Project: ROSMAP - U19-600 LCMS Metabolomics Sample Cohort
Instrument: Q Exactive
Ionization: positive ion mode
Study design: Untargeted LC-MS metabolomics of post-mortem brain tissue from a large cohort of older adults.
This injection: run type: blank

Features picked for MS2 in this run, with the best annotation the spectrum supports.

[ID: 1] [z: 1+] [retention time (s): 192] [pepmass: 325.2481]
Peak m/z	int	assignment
56.0502	34
67.0549	50	C5H7+
80.9483	51
95.0858	37
109.1014	122	C8H13+
112.0256	34
154.1225	999	C9H16NO+
155.1259	116
171.1490	529	C9H19N2O+
308.2214	39
//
Likely formula C18H32N2O3 ([M+H]+, ion C18H33N2O3+). Confidence 0.81.

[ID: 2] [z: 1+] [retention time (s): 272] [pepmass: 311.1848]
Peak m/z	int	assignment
57.0706	114	C4H9+
153.0545	122	C8H9O3+
209.1169	999	C12H17O3+
210.1204	161
237.1117	854	C13H17O4+ (C4H10O lost)
238.1151	139
248.9006	54
255.1225	157	C13H19O5+ (C4H8 lost)
277.2168	62
311.1850	70	precursor
//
Best ion formula, uncertain: C17H27O5+. Confidence 0.83.

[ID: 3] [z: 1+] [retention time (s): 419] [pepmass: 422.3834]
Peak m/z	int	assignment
57.0706	880	C4H9+
59.0498	542	C3H7O+
71.0861	999	C5H11+
82.9453	93
85.1016	589	C6H13+
89.0601	126
90.9770	129
99.1171	113	C7H15+
117.0911	133	C6H13O2+
285.2783	97
//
Likely formula C23H48O5 ([M+NH4]+, ion C23H52NO5+). Likely class: Organooxygen compounds. Confidence 0.96.
Candidates for C23H48O5 [M+NH4]+, with the chance of each: CCCCCCCCCCCCOCC(C)OCC(C)OCC(C)OCCO (in silico): 14%; CCCCCCCCCCCCOCC(C)OCC(C)OCCOCC(C)O (in silico): 3%; other: 83%

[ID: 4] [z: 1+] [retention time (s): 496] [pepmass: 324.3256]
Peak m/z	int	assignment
57.0706	308	C4H9+
60.0451	238	C2H6NO+
69.0705	486	C5H9+
71.0860	211	C5H11+
83.0860	473	C6H11+
85.1017	188	C6H13+
97.1015	316	C7H13+
111.1169	206	C8H15+
282.3147	499	C19H40N+ (C2H2O lost)
324.3256	999	precursor
//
Best ion formula, uncertain: C21H42NO+. Confidence 0.84.
Candidates for C21H41NO [M+H]+, with the chance of each: CCCCCCCCC=CCCCCCCCCCNC(C)=O (in silico): 11%; other: 89%
